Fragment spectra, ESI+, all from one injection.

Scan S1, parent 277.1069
40-100%: [277.1070 [C15H17O5+ (precursor)]]
10-40%: [203.0337 [C11H7O4+]]
0-10%: [59.0500 [C3H7O+] 88.0399 93.0704 [C7H9+] 115.0391 [C5H7O3+] 128.0622 143.0854 [C11H11+] 147.0442 [C9H7O2+] 159.0440 [C10H7O2+] 163.0389 [C9H7O3+] 171.0805 [C12H11O+] 175.0394 [C10H7O3+] 177.0547 [C10H9O3+] 185.0592 [C12H9O2+] 191.0335 [C10H7O4+] 192.0417 199.0748 [C13H11O2+] 201.0548 [C12H9O3+] 204.0409 205.0490 [C11H9O4+] 219.0645 [C12H11O4+] 227.0695 [C14H11O3+] 229.0491 [C13H9O4+] 231.1012 [C14H15O3+] 244.0729 247.0609 [C13H11O5+] 259.0963 [C15H15O4+]]
Assignment: Likely formula C15H16O5 ([M+H]+, ion C15H17O5+). Energy setting: 27.5.

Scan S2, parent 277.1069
40-100%: [191.0337 [C10H7O4+] 277.1070 [C15H17O5+ (precursor)]]
10-40%: [147.0438 [C9H7O2+] 177.0544 [C10H9O3+] 188.0467 [C11H8O3+•] 192.0414 [C10H8O4+•] 193.0491 [C10H9O4+] 205.0494 [C11H9O4+] 206.0572 [C11H10O4+•] 229.0493 [C13H9O4+] 244.0726 [C14H12O4+•] 259.0962 [C15H15O4+]]
0-10%: [55.0187 [C3H3O+] 81.0704 [C6H9+] 93.0704 [C7H9+] 105.0701 [C8H9+] 121.0648 [C8H9O+] 131.0492 [C9H7O+] 149.0597 [C9H9O2+] 160.0518 [C10H8O2+•] 163.0388 [C9H7O3+] 171.0803 [C12H11O+] 175.0754 [C11H11O2+] 199.0748 [C13H11O2+] 207.0654 [C11H11O4+] 215.0338 [C12H7O4+] 218.0570 [C12H10O4+•] 227.0699 [C14H11O3+]]
Assignment: Likely formula C15H16O5 ([M+H]+, ion C15H17O5+). Energy setting: 27.5.

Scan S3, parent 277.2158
40-100%: [67.0549 [C5H7+] 79.0548 [C6H7+] 81.0704 [C6H9+] 93.0703 [C7H9+] 107.0858 [C8H11+] 121.1012 [C9H13+] 135.1168 [C10H15+] 277.2160 [C18H29O2+ (precursor)]]
10-40%: [55.0550 [C4H7+] 69.0706 [C5H9+] 71.0862 [C5H11+] 91.0546 [C7H7+] 95.0495 [C6H7O+] 95.0859 [C7H11+] 99.0808 [C6H11O+] 105.0702 [C8H9+] 109.1014 [C8H13+] 119.0858 [C9H11+] 133.1008 [C10H13+] 149.1325 [C11H17+] 179.1430 [C12H19O+]]
0-10%: [83.0496 [C5H7O+] 83.0861 [C6H11+] 97.0651 [C6H9O+] 109.0650 [C7H9O+] 151.1115 [C10H15O+] 161.1318 [C12H17+] 163.1479 [C12H19+]]
Assignment: The ion is C18H29O2+. Energy setting: 27.5.

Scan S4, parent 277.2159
40-100%: [67.0550 [C5H7+] 79.0548 [C6H7+] 81.0704 [C6H9+] 93.0703 [C7H9+] 277.2157 [C18H29O2+ (precursor)]]
10-40%: [55.0550 [C4H7+] 69.0706 [C5H9+] 71.0861 [C5H11+] 83.0861 [C6H11+] 91.0546 [C7H7+] 95.0495 [C6H7O+] 95.0859 [C7H11+] 99.0807 [C6H11O+] 105.0701 [C8H9+] 107.0857 [C8H11+] 109.1014 [C8H13+] 119.0856 [C9H11+] 121.1012 [C9H13+] 133.1013 [C10H13+] 135.1167 [C10H15+] 147.1165 [C11H15+] 149.1323 [C11H17+] 161.1321 [C12H17+] 259.2049 [C18H27O+]]
0-10%: [55.0186 [C3H3O+] 57.0707 [C4H9+] 109.0651 [C7H9O+] 145.1012 [C11H13+]]
Assignment: The ion is C18H29O2+. Energy setting: 27.5.

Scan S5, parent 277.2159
40-100%: [67.0549 [C5H7+] 79.0549 [C6H7+] 81.0705 [C6H9+] 91.0546 [C7H7+] 93.0703 [C7H9+] 95.0858 [C7H11+] 107.0858 [C8H11+] 121.1013 [C9H13+] 135.1169 [C10H15+] 277.2157 [C18H29O2+ (precursor)]]
10-40%: [55.0551 [C4H7+] 69.0706 [C5H9+] 83.0858 [C6H11+] 95.0495 [C6H7O+] 97.0651 [C6H9O+] 105.0700 [C8H9+] 109.1014 [C8H13+] 119.0857 [C9H11+] 131.0853 [C10H11+] 133.1013 [C10H13+] 147.1165 [C11H15+] 149.0231 149.1322 [C11H17+] 161.1325 [C12H17+] 259.2055 [C18H27O+]]
0-10%: [57.0705 [C4H9+] 123.1166 [C9H15+] 193.0855]
Assignment: The ion is C18H29O2+. Energy setting: 27.5.

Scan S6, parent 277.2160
40-100%: [67.0549 [C5H7+] 79.0548 [C6H7+] 81.0704 [C6H9+] 93.0703 [C7H9+] 107.0858 [C8H11+] 121.1012 [C9H13+] 135.1167 [C10H15+] 277.2159 [C18H29O2+ (precursor)]]
10-40%: [55.0550 [C4H7+] 69.0341 [C4H5O+] 69.0705 [C5H9+] 83.0861 [C6H11+] 91.0547 [C7H7+] 95.0859 [C7H11+] 97.0651 [C6H9O+] 105.0701 [C8H9+] 109.0650 [C7H9O+] 109.1014 [C8H13+] 119.0855 [C9H11+] 123.1169 [C9H15+] 133.1011 [C10H13+] 137.0594 [C8H9O2+] 145.1011 [C11H13+] 147.1167 [C11H15+] 149.0233 149.1324 [C11H17+] 151.1117 [C10H15O+] 259.2064 [C18H27O+]]
Assignment: The ion is C18H29O2+. Energy setting: 27.5.

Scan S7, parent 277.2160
40-100%: [67.0549 [C5H7+] 79.0548 [C6H7+] 81.0705 [C6H9+] 93.0703 [C7H9+] 277.2159 [C18H29O2+ (precursor)]]
10-40%: [55.0550 [C4H7+] 69.0706 [C5H9+] 91.0546 [C7H7+] 95.0495 [C6H7O+] 95.0860 [C7H11+] 105.0702 [C8H9+] 107.0858 [C8H11+] 109.1014 [C8H13+] 119.0856 [C9H11+] 121.1012 [C9H13+] 133.1010 [C10H13+] 135.1167 [C10H15+] 147.1165 [C11H15+] 149.1325 [C11H17+] 259.2053 [C18H27O+]]
0-10%: [55.0186 [C3H3O+] 81.0340 [C5H5O+] 83.0860 [C6H11+] 109.0648 [C7H9O+] 145.1013 [C11H13+] 151.1115 [C10H15O+] 161.1323 [C12H17+] 241.1949 [C18H25+]]
Assignment: The ion is C18H29O2+. Energy setting: 27.5.

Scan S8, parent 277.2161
40-100%: [67.0549 [C5H7+] 71.0862 [C5H11+] 79.0548 [C6H7+] 81.0704 [C6H9+] 93.0703 [C7H9+] 95.0859 [C7H11+] 99.0807 [C6H11O+] 107.0857 [C8H11+] 259.2055 [C18H27O+] 277.2157 [C18H29O2+ (precursor)]]
10-40%: [55.0551 [C4H7+] 69.0705 [C5H9+] 91.0547 [C7H7+] 95.0494 [C6H7O+] 105.0701 [C8H9+] 107.0494 [C7H7O+] 109.1015 [C8H13+] 117.0701 [C9H9+] 119.0857 [C9H11+] 121.1013 [C9H13+] 133.1012 [C10H13+] 135.1168 [C10H15+] 145.1011 [C11H13+] 147.1167 [C11H15+] 149.1323 [C11H17+] 161.1323 [C12H17+] 163.1117 [C11H15O+] 241.1951 [C18H25+]]
Assignment: The ion is C18H29O2+. Energy setting: 27.5.

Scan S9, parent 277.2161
40-100%: [67.0550 [C5H7+] 79.0548 [C6H7+] 81.0340 [C5H5O+] 81.0705 [C6H9+] 91.0547 [C7H7+] 93.0704 [C7H9+] 95.0496 [C6H7O+] 107.0858 [C8H11+] 277.2160 [C18H29O2+ (precursor)]]
10-40%: [53.0394 [C4H5+] 55.0551 [C4H7+] 69.0706 [C5H9+] 83.0496 [C5H7O+] 83.0862 [C6H11+] 95.0859 [C7H11+] 97.0652 [C6H9O+] 105.0701 [C8H9+] 109.0652 [C7H9O+] 109.1016 [C8H13+] 119.0856 [C9H11+] 121.1014 [C9H13+] 133.1008 [C10H13+] 147.1168 [C11H15+] 149.1323 [C11H17+] 151.1120 [C10H15O+] 161.1324 [C12H17+] 165.1275 [C11H17O+] 171.1172]
Assignment: The ion is C18H29O2+. Energy setting: 27.5.

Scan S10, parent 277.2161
40-100%: [67.0550 [C5H7+] 79.0548 [C6H7+] 81.0705 [C6H9+] 93.0703 [C7H9+] 277.2159 [C18H29O2+ (precursor)]]
10-40%: [55.0550 [C4H7+] 69.0706 [C5H9+] 71.0863 [C5H11+] 83.0860 [C6H11+] 91.0546 [C7H7+] 95.0496 [C6H7O+] 95.0860 [C7H11+] 99.0807 [C6H11O+] 105.0701 [C8H9+] 107.0857 [C8H11+] 109.1013 [C8H13+] 119.0856 [C9H11+] 121.1013 [C9H13+] 133.1011 [C10H13+] 135.1168 [C10H15+] 147.1167 [C11H15+] 149.1324 [C11H17+] 161.1324 [C12H17+] 163.1116 [C11H15O+] 259.2054 [C18H27O+]]
0-10%: [55.0187 [C3H3O+] 97.0652 [C6H9O+] 151.1116 [C10H15O+]]
Assignment: The ion is C18H29O2+. Energy setting: 27.5.

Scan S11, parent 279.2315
40-100%: [67.0549 [C5H7+] 81.0704 [C6H9+] 95.0859 [C7H11+] 109.1014 [C8H13+]]
10-40%: [79.0548 [C6H7+] 93.0703 [C7H9+] 123.1169 [C9H15+] 279.2313 [C18H31O2+ (precursor)]]
0-10%: [55.0550 [C4H7+] 69.0706 [C5H9+] 83.0861 [C6H11+] 91.0546 [C7H7+] 107.0858 [C8H11+] 121.1013 [C9H13+] 135.1168 [C10H15+] 137.1322 [C10H17+]]
Assignment: The ion is C18H31O2+. Likely class: Fatty Acyls. Energy setting: 27.5.

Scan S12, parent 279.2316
40-100%: [67.0549 [C5H7+] 69.0706 [C5H9+] 71.0862 [C5H11+] 81.0704 [C6H9+] 93.0703 [C7H9+] 95.0859 [C7H11+] 99.0807 [C6H11O+] 149.0232 279.2315 [C18H31O2+ (precursor)]]
10-40%: [55.0186 [C3H3O+] 55.0550 [C4H7+] 57.0706 [C4H9+] 79.0548 [C6H7+] 83.0862 [C6H11+] 91.0548 [C7H7+] 97.0650 [C6H9O+] 105.0701 [C8H9+] 107.0858 [C8H11+] 109.1014 [C8H13+] 121.1012 [C9H13+] 123.1168 [C9H15+] 131.0856 [C10H11+] 135.1168 [C10H15+] 147.1168 [C11H15+] 153.1271 [C10H17O+] 165.1270 [C11H17O+] 219.0562 261.2216 [C18H29O+]]
Assignment: The ion is C18H31O2+. Energy setting: 27.5.

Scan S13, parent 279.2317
40-100%: [67.0549 [C5H7+] 81.0704 [C6H9+] 95.0859 [C7H11+]]
10-40%: [79.0548 [C6H7+] 93.0703 [C7H9+] 109.1014 [C8H13+] 123.1169 [C9H15+] 149.0232 279.2318 [C18H31O2+ (precursor)]]
0-10%: [55.0550 [C4H7+] 69.0705 [C5H9+] 83.0859 [C6H11+] 91.0548 [C7H7+] 107.0860 [C8H11+] 121.1011 [C9H13+] 131.0855 [C10H11+] 135.1167 [C10H15+] 137.1325 [C10H17+]]
Assignment: The ion is C18H31O2+. Energy setting: 27.5.

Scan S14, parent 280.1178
40-100%: [156.0806 [C11H10N+] 170.0600 [C11H8NO+] 172.0754 [C11H10NO+] 184.0755 [C12H10NO+] 234.1122 [C13H16NO3+]]
10-40%: [103.0544 [C8H7+] 115.0544 [C9H7+] 117.0701 [C9H9+] 129.0699 [C10H9+] 141.0697 [C11H9+] 144.0806 [C10H10N+] 148.0757 [C9H10NO+] 157.0645 [C11H9O+] 171.0440 [C11H7O2+] 174.0910 [C11H12NO+] 189.0548 [C11H9O3+] 200.0705 [C12H10NO2+] 202.0861 [C12H12NO2+] 216.1012 [C13H14NO2+] 262.1071 [C14H16NO4+]]
0-10%: [130.0651 [C9H8N+] 142.0650 [C10H8N+] 145.0647 [C10H9O+] 157.0887 162.0907 [C10H12NO+] 212.0702 [C13H10NO2+] 230.0813 [C13H12NO3+] 280.1172 [C14H18NO5+ (precursor)]]
Assignment: Formula C14H17NO5 ([M+H]+), rings plus double bonds: 7. No structure assigned. Energy setting: 27.5.

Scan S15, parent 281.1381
40-100%: [69.0342 [C4H5O+] 93.0703 [C7H9+] 97.0288 [C5H5O2+] 115.0391 [C5H7O3+] 121.1013 [C9H13+]]
10-40%: [79.0548 [C6H7+]]
0-10%: [81.0705 [C6H9+] 91.0546 [C7H7+] 95.0496 [C6H7O+] 105.0701 [C8H9+] 107.0857 [C8H11+] 149.0957 [C10H13O+] 281.1389 [C15H21O5+ (precursor)]]
Assignment: The ion is C15H21O5+. Energy setting: 27.5.

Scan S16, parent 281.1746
40-100%: [67.0550 [C5H7+] 79.0549 [C6H7+] 81.0705 [C6H9+] 91.0547 [C7H7+] 93.0703 [C7H9+] 95.0860 [C7H11+] 105.0702 [C8H9+]]
10-40%: [55.0550 [C4H7+] 57.0343 [C3H5O+] 69.0706 [C5H9+] 81.0340 [C5H5O+] 83.0498 [C5H7O+] 95.0497 [C6H7O+] 107.0493 [C7H7O+] 107.0858 [C8H11+] 109.0651 [C7H9O+] 116.9861 119.0856 [C9H11+] 129.0700 [C10H9+] 133.1013 [C10H13+] 145.1012 [C11H13+] 147.1167 [C11H15+] 161.1324 [C12H17+] 171.1169 [C13H15+] 207.1376 [C13H19O2+] 277.0073 281.1737 [C16H25O4+ (precursor)]]
0-10%: [98.9759]
Assignment: The ion is C16H25O4+. Energy setting: 27.5.

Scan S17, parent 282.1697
40-100%: [71.0498 [C4H7O+] 72.0814 [C4H10N+] 98.0967 [C6H12N+]]
10-40%: [56.0503 [C3H6N+] 79.0548 [C6H7+] 107.0493 [C7H7O+] 113.0962 [C7H13O+] 135.0439 [C8H7O2+]]
0-10%: [81.0705 [C6H9+] 98.9756 206.1172 [C12H16NO2+] 282.1709 [C15H24NO4+ (precursor)]]
Assignment: Likely formula C15H23NO4 ([M+H]+, ion C15H24NO4+). Energy setting: 27.5.

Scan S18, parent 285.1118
40-100%: [205.0492 [C11H9O4+]]
10-40%: [162.0309 [C9H6O3+•] 190.0257 [C10H6O4+•] 285.1115 [C17H17O4+ (precursor)]]
0-10%: [121.0648 [C8H9O+]]
Assignment: The ion is C17H17O4+. Energy setting: 27.5.

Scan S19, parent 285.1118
40-100%: [205.0493 [C11H9O4+]]
10-40%: [162.0309 [C9H6O3+•] 190.0258 [C10H6O4+•]]
0-10%: [121.0649 [C8H9O+] 285.1115 [C17H17O4+ (precursor)]]
Assignment: The ion is C17H17O4+. Energy setting: 27.5.

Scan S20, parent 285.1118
40-100%: [205.0493 [C11H9O4+]]
10-40%: [162.0310 [C9H6O3+•] 190.0258 [C10H6O4+•]]
0-10%: [121.0648 [C8H9O+] 285.1115 [C17H17O4+ (precursor)]]
Assignment: The ion is C17H17O4+. Energy setting: 27.5.

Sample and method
Organism listed for the study: Clematis chinensis
Acquired on: Q Exactive
Dataset: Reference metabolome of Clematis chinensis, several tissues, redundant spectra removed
